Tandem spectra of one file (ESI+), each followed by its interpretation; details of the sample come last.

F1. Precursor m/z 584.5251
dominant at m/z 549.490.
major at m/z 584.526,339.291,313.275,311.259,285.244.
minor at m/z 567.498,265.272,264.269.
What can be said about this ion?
[M+NH4]+ of DG 32:1, C35H66O5 (rule-based lipid annotation). Retention 445 s.
Assigned peaks: 264.269 C18H34N+; 285.244 C17H33O3+; 311.259 C19H35O3+; 313.275 C19H37O3+; 339.291 C21H39O3+; 549.490 C35H65O4+ (loss of H2O + NH3); 567.498 C35H67O5+ (loss of NH3); 584.526 precursor

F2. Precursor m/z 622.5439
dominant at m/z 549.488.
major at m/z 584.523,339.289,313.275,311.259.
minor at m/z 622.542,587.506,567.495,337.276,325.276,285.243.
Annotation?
The ion is C38H72NO5+. Retention 446 s.
Assigned peaks: 285.243 C17H33O3+; 311.259 C19H35O3+; 313.275 C19H37O3+; 325.276 C20H37O3+; 337.276 C21H37O3+; 339.289 C21H39O3+; 549.488 C35H65O4+ (loss of C3H7NO); 584.523 C35H70NO5+ (loss of C3H2); 587.506 C38H67O4+ (loss of H2O + NH3); 622.542 precursor

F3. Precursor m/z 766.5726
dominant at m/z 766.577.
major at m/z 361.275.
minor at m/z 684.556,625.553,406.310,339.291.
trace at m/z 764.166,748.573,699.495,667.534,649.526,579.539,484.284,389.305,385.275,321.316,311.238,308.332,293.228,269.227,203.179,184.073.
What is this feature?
The ion is C44H81NO7P+. Class: Glycerophospholipids. Retention 449 s.
Assigned peaks: 184.073 C5H15NO4P+; 203.179 C15H23+; 269.227 C20H29+; 308.332 C21H42N+; 321.316 C22H41O+; 339.291 C21H39O3+; 361.275 C23H37O3+; 385.275 C25H37O3+; 389.305 C25H41O3+; 484.284 C25H43NO6P+; 625.553 C42H73O3+; 766.577 precursor

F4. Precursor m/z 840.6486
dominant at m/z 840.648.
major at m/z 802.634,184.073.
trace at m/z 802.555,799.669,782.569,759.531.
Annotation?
Lipid: PC 40:3 (C48H90NO8P, [M+H]+). Retention 454 s.
Assigned peaks: 184.073 C5H15NO4P+; 782.569 C44H81NO8P+ (loss of C4H10); 802.634 C45H89NO8P+ (loss of C3H2); 840.648 precursor

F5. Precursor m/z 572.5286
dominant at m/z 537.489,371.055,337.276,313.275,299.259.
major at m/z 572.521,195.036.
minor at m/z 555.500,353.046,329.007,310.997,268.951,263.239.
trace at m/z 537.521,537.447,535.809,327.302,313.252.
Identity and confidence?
Lipid: DG 15:0_16:0 (C34H66O5, [M+NH4]+). Retention 455 s.
Assigned peaks: 299.259 C18H35O3+; 313.275 C19H37O3+; 537.489 C34H65O4+ (loss of H2O + NH3); 555.500 C34H67O5+ (loss of NH3); 572.521 precursor

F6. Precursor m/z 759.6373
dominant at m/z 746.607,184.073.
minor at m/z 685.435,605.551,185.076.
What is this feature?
SM 38:1;O2, C43H87N2O6P, [M+H]+; sphingomyelin by its class-specific fragments. Only the total of carbons and double bonds is known. Retention 456 s.
Assigned peaks: 184.073 C5H15NO4P+

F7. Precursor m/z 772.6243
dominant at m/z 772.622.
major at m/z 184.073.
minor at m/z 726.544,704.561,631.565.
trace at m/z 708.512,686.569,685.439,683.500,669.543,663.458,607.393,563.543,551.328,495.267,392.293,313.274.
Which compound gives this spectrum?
Lipid: PC O-36:2 (C44H86NO7P, [M+H]+). Retention 459 s.
Assigned peaks: 184.073 C5H15NO4P+; 313.274 C19H37O3+; 392.293 C20H43NO4P+; 631.565 C41H75O4+; 704.561 C39H79NO7P+ (loss of C5H8); 772.622 precursor

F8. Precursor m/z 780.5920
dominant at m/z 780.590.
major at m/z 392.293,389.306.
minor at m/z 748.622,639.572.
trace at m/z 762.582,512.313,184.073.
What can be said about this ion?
The ion is C45H83NO7P+. Class: Glycerophospholipids. Retention 462 s.
Assigned peaks: 184.073 C5H15NO4P+; 389.306 C25H41O3+; 512.313 C27H47NO6P+; 639.572 C43H75O3+; 762.582 C45H81NO6P+ (loss of H2O); 780.590 precursor

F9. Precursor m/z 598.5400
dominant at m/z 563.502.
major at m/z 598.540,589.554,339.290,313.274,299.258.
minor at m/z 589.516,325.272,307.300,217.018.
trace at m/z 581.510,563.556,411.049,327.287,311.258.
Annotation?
[M+NH4]+ of DG 33:1, C36H68O5 (rule-based lipid annotation). Retention 463 s.
Assigned peaks: 299.258 C18H35O3+; 307.300 C21H39O+; 313.274 C19H37O3+; 325.272 C20H37O3+; 339.290 C21H39O3+; 563.502 C36H67O4+ (loss of H2O + NH3); 598.540 precursor

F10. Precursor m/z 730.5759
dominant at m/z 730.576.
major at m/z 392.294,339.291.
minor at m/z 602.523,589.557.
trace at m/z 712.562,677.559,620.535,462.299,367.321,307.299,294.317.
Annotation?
The ion is C41H81NO7P+. Class: Glycerophospholipids. Retention 463 s.
Assigned peaks: 339.291 C21H39O3+; 367.321 C23H43O3+; 462.299 C23H45NO6P+; 589.557 C39H73O3+; 712.562 C41H79NO6P+ (loss of H2O); 730.576 precursor

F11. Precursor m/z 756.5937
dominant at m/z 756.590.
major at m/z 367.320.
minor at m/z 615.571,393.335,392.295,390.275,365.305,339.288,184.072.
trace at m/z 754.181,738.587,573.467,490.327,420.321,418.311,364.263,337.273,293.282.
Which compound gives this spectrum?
The ion is C43H83NO7P+. Class: Glycerophospholipids. Retention 465 s.
Assigned peaks: 337.273 C21H37O3+; 339.288 C21H39O3+; 365.305 C23H41O3+; 367.320 C23H43O3+; 390.275 C24H38O4+•; 393.335 C25H45O3+; 573.467 C33H66O5P+; 615.571 C41H75O3+; 756.590 precursor

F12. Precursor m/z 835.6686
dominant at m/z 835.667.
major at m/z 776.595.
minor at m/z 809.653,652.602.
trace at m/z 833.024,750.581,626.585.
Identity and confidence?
C47H93N2NaO6P+; most likely C47H93N2O6P as [M+Na]+. No structure assigned. Class: Sphingolipids. Retention 466 s.
Assigned peaks: 776.595 C44H84NNaO6P+ (loss of C3H9N); 835.667 precursor

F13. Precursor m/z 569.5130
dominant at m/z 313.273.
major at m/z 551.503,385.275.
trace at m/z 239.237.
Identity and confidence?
Tentative composition C35H69O5+. Retention 473 s.
Assigned peaks: 313.273 C19H37O3+; 551.503 C35H67O4+ (loss of H2O)

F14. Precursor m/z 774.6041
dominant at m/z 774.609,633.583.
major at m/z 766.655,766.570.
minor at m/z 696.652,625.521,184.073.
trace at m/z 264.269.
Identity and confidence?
Precursor ion composition C43H85NO8P+; no structure assigned. Retention 474 s.
Assigned peaks: 184.073 C5H15NO4P+; 264.269 C18H34N+; 625.521 C41H69O4+; 633.583 C41H77O4+; 774.609 precursor

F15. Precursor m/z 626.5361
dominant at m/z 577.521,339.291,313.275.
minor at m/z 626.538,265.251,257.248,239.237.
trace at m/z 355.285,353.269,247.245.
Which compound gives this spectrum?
The ion is C37H72NO6+. Retention 476 s.
Assigned peaks: 239.237 C16H31O+; 257.248 C16H33O2+; 313.275 C19H37O3+; 339.291 C21H39O3+; 626.538 precursor

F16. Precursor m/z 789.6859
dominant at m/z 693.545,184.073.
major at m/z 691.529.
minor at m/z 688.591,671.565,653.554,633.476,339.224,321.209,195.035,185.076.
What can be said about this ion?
[M+H]+ of SM 40:0;O2, C45H93N2O6P (rule-based lipid annotation). Retention 479 s.
Assigned peaks: 184.073 C5H15NO4P+

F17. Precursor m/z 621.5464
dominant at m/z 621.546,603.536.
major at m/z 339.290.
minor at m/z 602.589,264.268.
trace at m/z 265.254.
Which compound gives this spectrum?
The ion is C39H73O5+. Class: Glycerolipids. Retention 481 s.
Assigned peaks: 339.290 C21H39O3+; 603.536 C39H71O4+ (loss of H2O); 621.546 precursor

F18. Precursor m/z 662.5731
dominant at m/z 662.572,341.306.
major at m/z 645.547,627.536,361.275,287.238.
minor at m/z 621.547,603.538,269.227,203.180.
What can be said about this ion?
diacylglycerol; DG 18:0_20:4; C41H72O5; [M+NH4]+. Retention 481 s.
Assigned peaks: 203.180 C15H23+; 269.227 C20H29+; 287.238 C20H31O+; 341.306 C21H41O3+; 361.275 C23H37O3+; 603.538 C39H71O4+ (loss of C2H5NO); 621.547 C39H73O5+ (loss of C2H3N); 627.536 C41H71O4+ (loss of H2O + NH3); 645.547 C41H73O5+ (loss of NH3); 662.572 precursor

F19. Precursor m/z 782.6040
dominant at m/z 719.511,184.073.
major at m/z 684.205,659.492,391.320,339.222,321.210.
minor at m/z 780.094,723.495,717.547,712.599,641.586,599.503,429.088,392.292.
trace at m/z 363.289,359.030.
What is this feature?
The ion is best explained as C45H85NO7P+. Retention 482 s.
Assigned peaks: 184.073 C5H15NO4P+; 321.210 C22H27NO+•; 391.320 C25H43O3+; 392.292 C20H43NO4P+; 599.503 C39H67O4+; 641.586 C43H77O3+; 712.599 C42H83NO5P+ (loss of C3H2O2)

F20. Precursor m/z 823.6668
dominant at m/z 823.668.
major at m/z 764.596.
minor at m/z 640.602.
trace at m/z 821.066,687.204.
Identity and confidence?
Lipid SM 41:1;O2 (C46H93N2O6P, [M+Na]+); chains and positions are not fixed. Retention 484 s.
Assigned peaks: 764.596 C43H84NNaO6P+ (loss of C3H9N); 823.668 precursor

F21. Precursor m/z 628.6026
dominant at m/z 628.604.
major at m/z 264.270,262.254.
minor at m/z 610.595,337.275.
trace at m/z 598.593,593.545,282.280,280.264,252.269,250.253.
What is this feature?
The ion is C42H78NO2+. Retention 485 s.
Assigned peaks: 250.253 C17H32N+; 252.269 C17H34N+; 262.254 C18H32N+; 264.270 C18H34N+; 280.264 C18H34NO+; 282.280 C18H36NO+; 598.593 C41H76NO+ (loss of CH2O); 610.595 C42H76NO+ (loss of H2O); 628.604 precursor

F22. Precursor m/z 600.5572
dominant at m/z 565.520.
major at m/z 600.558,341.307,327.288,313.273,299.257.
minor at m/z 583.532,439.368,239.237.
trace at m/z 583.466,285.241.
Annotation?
Lipid: DG 33:0 (C36H70O5, [M+NH4]+). Retention 487 s.
Assigned peaks: 239.237 C16H31O+; 299.257 C18H35O3+; 313.273 C19H37O3+; 327.288 C20H39O3+; 341.307 C21H41O3+; 565.520 C36H69O4+ (loss of H2O + NH3); 583.532 C36H71O5+ (loss of NH3); 600.558 precursor

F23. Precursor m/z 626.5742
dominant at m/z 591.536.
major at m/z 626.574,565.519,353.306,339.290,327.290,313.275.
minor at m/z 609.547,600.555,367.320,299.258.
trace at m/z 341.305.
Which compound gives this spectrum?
diacylglycerol; DG 35:1; C38H72O5; [M+NH4]+. Retention 488 s.
Assigned peaks: 299.258 C18H35O3+; 313.275 C19H37O3+; 327.290 C20H39O3+; 339.290 C21H39O3+; 353.306 C22H41O3+; 367.320 C23H43O3+; 565.519 C36H69O4+ (loss of C2H7NO); 591.536 C38H71O4+ (loss of H2O + NH3); 600.555 C36H74NO5+ (loss of C2H2); 609.547 C38H73O5+ (loss of NH3); 626.574 precursor

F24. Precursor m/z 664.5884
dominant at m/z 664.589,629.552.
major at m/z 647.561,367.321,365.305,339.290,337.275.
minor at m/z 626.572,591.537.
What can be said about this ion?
Level 3: DG 38:3 | C41H74O5 | [M+NH4]+. Retention 488 s.
Assigned peaks: 337.275 C21H37O3+; 339.290 C21H39O3+; 365.305 C23H41O3+; 367.321 C23H43O3+; 591.537 C38H71O4+ (loss of C3H7NO); 626.572 C38H76NO5+ (loss of C3H2); 629.552 C41H73O4+ (loss of H2O + NH3); 647.561 C41H75O5+ (loss of NH3); 664.589 precursor

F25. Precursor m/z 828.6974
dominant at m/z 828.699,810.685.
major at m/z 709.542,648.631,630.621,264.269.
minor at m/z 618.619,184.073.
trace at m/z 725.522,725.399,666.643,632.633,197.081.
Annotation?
Tentative: HexCer 42:1;O3 (C48H93NO9, [M+H]+). (hexosylceramide). Retention 494 s.
Assigned peaks: 184.073 C9H12O4+•; 264.269 C18H34N+; 618.619 C41H80NO2+; 630.621 C42H80NO2+; 632.633 C42H82NO2+; 648.631 C42H82NO3+; 810.685 C48H92NO8+ (loss of H2O); 828.699 precursor

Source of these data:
Organism or sample type: Rattus norvegicus
Preparation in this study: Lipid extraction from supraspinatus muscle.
Sample metadata: material: supraspinatus muscle; setting: left shoulder; health: rotator cuff tear; time: 30 days after surgery
Project: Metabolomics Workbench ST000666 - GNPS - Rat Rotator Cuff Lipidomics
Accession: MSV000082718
